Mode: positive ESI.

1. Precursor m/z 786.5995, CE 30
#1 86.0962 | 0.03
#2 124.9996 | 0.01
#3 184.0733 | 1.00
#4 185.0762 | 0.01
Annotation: The ion is C44H85NO8P+. Class: Glycerophospholipids. Elutes at 15.9 min.
Fragment ions: 184.0733 C5H15NO4P+

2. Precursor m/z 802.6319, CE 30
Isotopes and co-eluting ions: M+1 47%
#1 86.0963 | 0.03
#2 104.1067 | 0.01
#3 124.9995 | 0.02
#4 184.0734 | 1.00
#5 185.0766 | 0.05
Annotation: phosphatidylcholine; PC 37:1; C45H88NO8P; [M+H]+. Elutes at 15.9 min.
Fragment ions: 184.0734 C5H15NO4P+

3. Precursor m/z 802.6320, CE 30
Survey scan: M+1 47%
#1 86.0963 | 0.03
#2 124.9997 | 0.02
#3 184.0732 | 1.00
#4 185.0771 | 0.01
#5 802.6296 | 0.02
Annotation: [M+H]+ of PC 37:1, C45H88NO8P. Elutes at 15.9 min.
Fragment ions: 802.6296 precursor; 184.0732 C5H15NO4P+

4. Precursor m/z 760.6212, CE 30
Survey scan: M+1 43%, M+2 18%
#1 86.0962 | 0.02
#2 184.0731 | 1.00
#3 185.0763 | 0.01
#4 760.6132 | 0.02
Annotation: [M+H]+ of PC O-35:1, C43H86NO7P. Elutes at 15.9 min.
Fragment ions: 760.6132 precursor; 184.0731 C5H15NO4P+

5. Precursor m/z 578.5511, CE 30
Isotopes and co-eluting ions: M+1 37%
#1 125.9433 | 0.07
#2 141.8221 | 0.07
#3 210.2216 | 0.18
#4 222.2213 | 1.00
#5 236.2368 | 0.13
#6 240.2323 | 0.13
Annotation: The ion is C37H72NO3+. Class: Sphingolipids. Elutes at 15.9 min.
Fragment ions: 240.2323 C15H30NO+; 236.2368 C16H30N+; 222.2213 C15H28N+; 210.2216 C14H28N+

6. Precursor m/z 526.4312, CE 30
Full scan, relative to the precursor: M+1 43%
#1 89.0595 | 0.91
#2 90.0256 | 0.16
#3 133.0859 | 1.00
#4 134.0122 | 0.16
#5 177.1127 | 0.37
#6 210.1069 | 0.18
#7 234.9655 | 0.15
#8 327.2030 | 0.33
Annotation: Ion C27H60NO8+, likely [M+NH4]+ of C27H56O8; structure open. Class: Organooxygen compounds. Elutes at 15.9 min.
Candidates for C27H56O8 [M+NH4]+, with the chance of each: CCCCCCCCCCCCCOCCOCCOCCOCCOCCOCCOCCO: 19%; CCCCCCCCCCCC(C)OCCOCCOCCOCCOCCOCCOCCO (in silico): 10%; something else: 71%

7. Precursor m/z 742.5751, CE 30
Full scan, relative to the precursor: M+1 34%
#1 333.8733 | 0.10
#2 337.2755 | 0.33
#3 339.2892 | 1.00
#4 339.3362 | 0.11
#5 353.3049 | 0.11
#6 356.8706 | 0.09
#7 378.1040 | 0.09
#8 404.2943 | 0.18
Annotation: The ion is C42H81NO7P+. Class: Glycerophospholipids. Elutes at 15.9 min.
Fragment ions: 404.2943 C28H38NO+; 353.3049 C22H41O3+; 339.2892 C21H39O3+; 337.2755 C24H35N+•

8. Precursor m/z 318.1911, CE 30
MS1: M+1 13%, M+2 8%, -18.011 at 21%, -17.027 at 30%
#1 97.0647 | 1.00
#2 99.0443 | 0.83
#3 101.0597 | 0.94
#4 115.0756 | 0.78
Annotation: The ion is C15H28NO6+. Elutes at 15.9 min.
Fragment ions: 115.0756 C6H11O2+; 101.0597 C5H9O2+; 99.0443 C5H7O2+; 97.0647 C6H9O+

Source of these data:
MS platform: Thermo Orbitrap ID-X Tribrid
Run type: pooled QC
Method: positive mode lipidomics, C18
Sample metadata: chromatography: Reversed phase; Thermo Accucore Vanquish C18+ UHPLC (100 x 2.1mm, 1.5um); material: Worms
Project: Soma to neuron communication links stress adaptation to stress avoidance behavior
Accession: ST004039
